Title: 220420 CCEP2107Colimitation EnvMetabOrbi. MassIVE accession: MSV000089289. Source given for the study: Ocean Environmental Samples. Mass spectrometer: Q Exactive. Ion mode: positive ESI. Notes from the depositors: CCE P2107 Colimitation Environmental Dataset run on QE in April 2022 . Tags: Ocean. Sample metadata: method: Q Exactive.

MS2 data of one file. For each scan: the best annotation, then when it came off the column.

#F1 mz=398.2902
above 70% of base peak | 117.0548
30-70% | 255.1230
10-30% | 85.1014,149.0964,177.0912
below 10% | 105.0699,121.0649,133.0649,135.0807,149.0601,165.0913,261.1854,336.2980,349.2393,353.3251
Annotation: Ion C22H40NO5+, likely [M+NH4]+ of C22H36O5; structure open. Likely class: Phenol ethers. tR 10.8 min.
Annotated peaks: 255.1230 = C13H19O5+ (C9H21N lost); 177.0912 = C11H13O2+; 149.0964 = C10H13O+; 133.0649 = C9H9O+; 121.0649 = C8H9O+; 117.0548 = C5H9O3+; 85.1014 = C6H13+

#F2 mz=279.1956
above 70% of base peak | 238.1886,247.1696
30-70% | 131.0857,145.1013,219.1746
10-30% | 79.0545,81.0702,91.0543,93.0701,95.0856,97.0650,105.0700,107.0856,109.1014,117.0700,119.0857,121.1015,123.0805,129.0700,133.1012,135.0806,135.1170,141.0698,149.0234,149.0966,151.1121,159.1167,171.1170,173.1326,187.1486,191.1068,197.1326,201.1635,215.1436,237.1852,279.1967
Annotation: The ion is C17H27O3+. tR 10.4 min.
Annotated peaks: 279.1967 = precursor; 247.1696 = C16H23O2+ (CH4O lost); 237.1852 = C15H25O2+ (C2H2O lost); 219.1746 = C15H23O+ (C2H4O2 lost); 215.1436 = C15H19O+ (C2H8O2 lost); 201.1635 = C15H21+ (C2H6O3 lost); 197.1326 = C15H17+ (C2H10O3 lost); 191.1068 = C12H15O2+ (C5H12O lost); 187.1486 = C14H19+ (C3H8O3 lost); 173.1326 = C13H17+ (C4H10O3 lost); 159.1167 = C12H15+ (C5H12O3 lost); 151.1121 = C10H15O+ (C7H12O2 lost); 149.0966 = C10H13O+ (C7H14O2 lost); 145.1013 = C11H13+ (C6H14O3 lost); 141.0698 = C11H9+ (C6H18O3 lost); 135.1170 = C10H15+ (C7H12O3 lost); 135.0806 = C9H11O+ (C8H16O2 lost); 133.1012 = C10H13+ (C7H14O3 lost); 131.0857 = C10H11+ (C7H16O3 lost); 129.0700 = C10H9+ (C7H18O3 lost); 123.0805 = C8H11O+ (C9H16O2 lost); 121.1015 = C9H13+ (C8H14O3 lost); 119.0857 = C9H11+ (C8H16O3 lost); 117.0700 = C9H9+ (C8H18O3 lost); 109.1014 = C8H13+ (C9H14O3 lost); 107.0856 = C8H11+ (C9H16O3 lost); 105.0700 = C8H9+ (C9H18O3 lost); 97.0650 = C6H9O+ (C11H18O2 lost); 95.0856 = C7H11+ (C10H16O3 lost); 93.0701 = C7H9+ (C10H18O3 lost); 91.0543 = C7H7+ (C10H20O3 lost); 81.0702 = C6H9+ (C11H18O3 lost); 79.0545 = C6H7+

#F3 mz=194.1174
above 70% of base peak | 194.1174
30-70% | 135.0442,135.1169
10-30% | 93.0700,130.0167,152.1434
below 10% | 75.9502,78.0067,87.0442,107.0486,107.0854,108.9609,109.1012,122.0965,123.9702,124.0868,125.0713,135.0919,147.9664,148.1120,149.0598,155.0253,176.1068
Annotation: The ion is C11H16NO2+. tR 13.0 min.
Annotated peaks: 194.1174 = precursor; 176.1068 = C11H14NO+ (H2O lost); 149.0598 = C9H9O2+ (C2H7N lost); 148.1120 = C10H14N+ (CH2O2 lost); 135.1169 = C10H15+ (CHNO2 lost); 135.0442 = C8H7O2+ (C3H9N lost); 122.0965 = C8H12N+ (C3H4O2 lost); 109.1012 = C8H13+ (C3H3NO2 lost); 107.0854 = C8H11+ (C3H5NO2 lost); 107.0486 = C7H7O+ (C4H9NO lost); 93.0700 = C7H9+ (C4H7NO2 lost); 87.0442 = C4H7O2+ (C7H9N lost)

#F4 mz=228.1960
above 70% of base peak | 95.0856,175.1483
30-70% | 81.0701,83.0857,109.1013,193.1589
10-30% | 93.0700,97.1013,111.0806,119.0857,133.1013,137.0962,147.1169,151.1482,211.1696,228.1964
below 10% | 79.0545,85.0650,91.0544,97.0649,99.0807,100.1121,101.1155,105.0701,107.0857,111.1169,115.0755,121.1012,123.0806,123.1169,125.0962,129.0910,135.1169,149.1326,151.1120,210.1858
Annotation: The ion is C13H26NO2+. Likely class: Fatty Acyls. tR 10.2 min.
Annotated peaks: 228.1964 = precursor; 211.1696 = C13H23O2+ (NH3 lost); 193.1589 = C13H21O+ (H2O + NH3 lost); 175.1483 = C13H19+ (2 H2O + NH3 lost); 151.1482 = C11H19+ (C2H7NO2 lost); 151.1120 = C10H15O+ (C3H11NO lost); 149.1326 = C11H17+ (C2H9NO2 lost); 147.1169 = C11H15+ (C2H11NO2 lost); 135.1169 = C10H15+ (C3H11NO2 lost); 133.1013 = C10H13+ (C3H13NO2 lost); 123.1169 = C9H15+ (C4H11NO2 lost); 123.0806 = C8H11O+ (C5H15NO lost); 121.1012 = C9H13+ (C4H13NO2 lost); 119.0857 = C9H11+ (C4H15NO2 lost); 111.1169 = C8H15+ (C5H11NO2 lost); 111.0806 = C7H11O+ (C6H15NO lost); 109.1013 = C8H13+ (C5H13NO2 lost); 107.0857 = C8H11+ (C5H15NO2 lost); 105.0701 = C8H9+ (C5H17NO2 lost); 100.1121 = C6H14N+ (C7H12O2 lost); 97.1013 = C7H13+ (C6H13NO2 lost); 97.0649 = C6H9O+ (C7H17NO lost); 95.0856 = C7H11+ (C6H15NO2 lost); 93.0700 = C7H9+ (C6H17NO2 lost); 91.0544 = C7H7+ (C6H19NO2 lost); 85.0650 = C5H9O+ (C8H17NO lost); 83.0857 = C6H11+ (C7H15NO2 lost); 81.0701 = C6H9+ (C7H17NO2 lost); 79.0545 = C6H7+ (C7H19NO2 lost)

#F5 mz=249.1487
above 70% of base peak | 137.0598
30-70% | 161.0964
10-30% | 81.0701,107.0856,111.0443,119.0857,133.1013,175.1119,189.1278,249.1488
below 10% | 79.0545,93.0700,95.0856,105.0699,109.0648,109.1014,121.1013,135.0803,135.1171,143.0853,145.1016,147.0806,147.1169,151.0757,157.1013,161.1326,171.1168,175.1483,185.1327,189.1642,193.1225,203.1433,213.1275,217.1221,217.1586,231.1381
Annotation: The ion is C15H21O3+. tR 10.2 min.
Annotated peaks: 249.1488 = precursor; 231.1381 = C15H19O2+ (H2O lost); 217.1221 = C14H17O2+ (CH4O lost); 213.1275 = C15H17O+ (2 H2O lost); 203.1433 = C14H19O+ (CH2O2 lost); 193.1225 = C12H17O2+ (C3H4O lost); 189.1278 = C13H17O+ (C2H4O2 lost); 185.1327 = C14H17+ (CH2O2 + H2O lost); 175.1483 = C13H19+ (C2H2O3 lost); 175.1119 = C12H15O+ (C3H6O2 lost); 171.1168 = C13H15+ (C2H6O3 lost); 161.1326 = C12H17+ (C3H4O3 lost); 161.0964 = C11H13O+ (C4H8O2 lost); 157.1013 = C12H13+ (C3H8O3 lost); 151.0757 = C9H11O2+ (C6H10O lost); 147.1169 = C11H15+ (C4H6O3 lost); 147.0806 = C10H11O+ (C5H10O2 lost); 145.1016 = C11H13+ (C4H8O3 lost); 143.0853 = C11H11+ (C4H10O3 lost); 137.0598 = C8H9O2+ (C7H12O lost); 135.1171 = C10H15+ (C5H6O3 lost); 135.0803 = C9H11O+ (C6H10O2 lost); 133.1013 = C10H13+ (C5H8O3 lost); 121.1013 = C9H13+ (C6H8O3 lost); 119.0857 = C9H11+ (C6H10O3 lost); 111.0443 = C6H7O2+ (C9H14O lost); 109.1014 = C8H13+ (C7H8O3 lost); 109.0648 = C7H9O+ (C8H12O2 lost); 107.0856 = C8H11+ (C7H10O3 lost); 105.0699 = C8H9+ (C7H12O3 lost); 95.0856 = C7H11+ (C8H10O3 lost); 93.0700 = C7H9+ (C8H12O3 lost); 81.0701 = C6H9+ (C9H12O3 lost); 79.0545 = C6H7+ (C9H14O3 lost)

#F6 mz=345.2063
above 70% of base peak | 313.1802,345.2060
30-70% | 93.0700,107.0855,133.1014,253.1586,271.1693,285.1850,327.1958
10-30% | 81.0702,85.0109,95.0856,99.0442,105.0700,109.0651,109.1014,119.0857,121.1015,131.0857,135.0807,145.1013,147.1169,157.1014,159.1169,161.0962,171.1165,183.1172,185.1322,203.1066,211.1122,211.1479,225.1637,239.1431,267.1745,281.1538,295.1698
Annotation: The ion is C21H29O4+. tR 10.4 min.
Annotated peaks: 345.2060 = precursor; 327.1958 = C21H27O3+ (H2O lost); 313.1802 = C20H25O3+ (CH4O lost); 295.1698 = C20H23O2+ (CH6O2 lost); 285.1850 = C19H25O2+ (C2H4O2 lost); 281.1538 = C19H21O2+ (C2H8O2 lost); 271.1693 = C18H23O2+ (C3H6O2 lost); 267.1745 = C19H23O+ (C2H6O3 lost); 253.1586 = C18H21O+ (C3H8O3 lost); 239.1431 = C17H19O+ (C4H10O3 lost); 225.1637 = C17H21+ (C4H8O4 lost); 211.1479 = C16H19+ (C5H10O4 lost); 211.1122 = C15H15O+ (C6H14O3 lost); 203.1066 = C13H15O2+ (C8H14O2 lost); 185.1322 = C14H17+ (C7H12O4 lost); 183.1172 = C14H15+ (C7H14O4 lost); 171.1165 = C13H15+ (C8H14O4 lost); 161.0962 = C11H13O+ (C10H16O3 lost); 159.1169 = C12H15+ (C9H14O4 lost); 157.1014 = C12H13+ (C9H16O4 lost); 147.1169 = C11H15+ (C10H14O4 lost); 145.1013 = C11H13+; 135.0807 = C9H11O+; 133.1014 = C10H13+; 131.0857 = C10H11+; 121.1015 = C9H13+; 119.0857 = C9H11+; 109.1014 = C8H13+; 109.0651 = C7H9O+; 107.0855 = C8H11+; 105.0700 = C8H9+; 99.0442 = C5H7O2+; 95.0856 = C7H11+; 93.0700 = C7H9+; 81.0702 = C6H9+

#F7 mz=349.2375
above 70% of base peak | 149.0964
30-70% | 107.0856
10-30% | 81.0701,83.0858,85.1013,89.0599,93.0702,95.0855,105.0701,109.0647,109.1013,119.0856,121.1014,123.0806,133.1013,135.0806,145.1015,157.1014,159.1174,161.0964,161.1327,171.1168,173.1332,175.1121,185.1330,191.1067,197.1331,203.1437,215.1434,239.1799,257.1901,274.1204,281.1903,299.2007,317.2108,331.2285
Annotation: Ion C21H33O4+, likely [M+H]+ of C21H32O4; structure open. tR 10.4 min.
Annotated peaks: 317.2108 = C20H29O3+ (CH4O lost); 299.2007 = C20H27O2+ (CH6O2 lost); 281.1903 = C20H25O+ (CH8O3 lost); 257.1901 = C18H25O+ (C3H8O3 lost); 239.1799 = C18H23+ (C3H10O4 lost); 215.1434 = C15H19O+ (C6H14O3 lost); 203.1437 = C14H19O+ (C7H14O3 lost); 191.1067 = C12H15O2+ (C9H18O2 lost); 185.1330 = C14H17+ (C7H16O4 lost); 175.1121 = C12H15O+ (C9H18O3 lost); 173.1332 = C13H17+ (C8H16O4 lost); 171.1168 = C13H15+ (C8H18O4 lost); 161.1327 = C12H17+ (C9H16O4 lost); 161.0964 = C11H13O+ (C10H20O3 lost); 159.1174 = C12H15+ (C9H18O4 lost); 157.1014 = C12H13+ (C9H20O4 lost); 149.0964 = C10H13O+; 145.1015 = C11H13+; 135.0806 = C9H11O+; 133.1013 = C10H13+; 123.0806 = C8H11O+; 121.1014 = C9H13+; 119.0856 = C9H11+; 109.1013 = C8H13+; 109.0647 = C7H9O+; 107.0856 = C8H11+; 105.0701 = C8H9+; 95.0855 = C7H11+; 93.0702 = C7H9+; 85.1013 = C6H13+; 83.0858 = C6H11+; 81.0701 = C6H9+

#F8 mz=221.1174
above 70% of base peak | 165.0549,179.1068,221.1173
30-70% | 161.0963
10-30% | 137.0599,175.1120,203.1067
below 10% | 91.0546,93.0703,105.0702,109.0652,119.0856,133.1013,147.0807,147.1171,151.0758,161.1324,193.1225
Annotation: The ion is C13H17O3+. tR 10.3 min.
Annotated peaks: 221.1173 = precursor; 203.1067 = C13H15O2+ (H2O lost); 193.1225 = C12H17O2+ (CO lost); 179.1068 = C11H15O2+ (C2H2O lost); 175.1120 = C12H15O+ (CH2O2 lost); 165.0549 = C9H9O3+ (C4H8 lost); 161.0963 = C11H13O+ (C2H4O2 lost); 147.1171 = C11H15+ (C2H2O3 lost); 137.0599 = C8H9O2+ (C5H8O lost); 133.1013 = C10H13+ (C3H4O3 lost); 119.0856 = C9H11+ (C4H6O3 lost); 105.0702 = C8H9+ (C5H8O3 lost)

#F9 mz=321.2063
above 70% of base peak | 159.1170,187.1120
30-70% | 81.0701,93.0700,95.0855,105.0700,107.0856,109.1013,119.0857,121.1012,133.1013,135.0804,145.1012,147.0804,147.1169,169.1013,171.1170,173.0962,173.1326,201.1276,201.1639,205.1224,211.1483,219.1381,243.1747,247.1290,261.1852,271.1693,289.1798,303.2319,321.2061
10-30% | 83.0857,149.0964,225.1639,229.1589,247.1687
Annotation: The ion is C19H29O4+. tR 10.2 min.
Annotated peaks: 321.2061 = precursor; 289.1798 = C18H25O3+ (CH4O lost); 271.1693 = C18H23O2+ (CH6O2 lost); 261.1852 = C17H25O2+ (C2H4O2 lost); 247.1687 = C16H23O2+ (C3H6O2 lost); 243.1747 = C17H23O+ (C2H6O3 lost); 229.1589 = C16H21O+ (C3H8O3 lost); 225.1639 = C17H21+ (C2H8O4 lost); 219.1381 = C14H19O2+ (C5H10O2 lost); 211.1483 = C16H19+ (C3H10O4 lost); 205.1224 = C13H17O2+ (C6H12O2 lost); 201.1639 = C15H21+ (C4H8O4 lost); 201.1276 = C14H17O+ (C5H12O3 lost); 187.1120 = C13H15O+ (C6H14O3 lost); 173.1326 = C13H17+ (C6H12O4 lost); 173.0962 = C12H13O+ (C7H16O3 lost); 171.1170 = C13H15+ (C6H14O4 lost); 169.1013 = C13H13+ (C6H16O4 lost); 159.1170 = C12H15+ (C7H14O4 lost); 149.0964 = C10H13O+ (C9H16O3 lost); 147.1169 = C11H15+ (C8H14O4 lost); 147.0804 = C10H11O+ (C9H18O3 lost); 145.1012 = C11H13+ (C8H16O4 lost); 135.0804 = C9H11O+ (C10H18O3 lost); 133.1013 = C10H13+ (C9H16O4 lost); 121.1012 = C9H13+; 119.0857 = C9H11+; 109.1013 = C8H13+; 107.0856 = C8H11+; 105.0700 = C8H9+; 95.0855 = C7H11+; 93.0700 = C7H9+; 83.0857 = C6H11+; 81.0701 = C6H9+
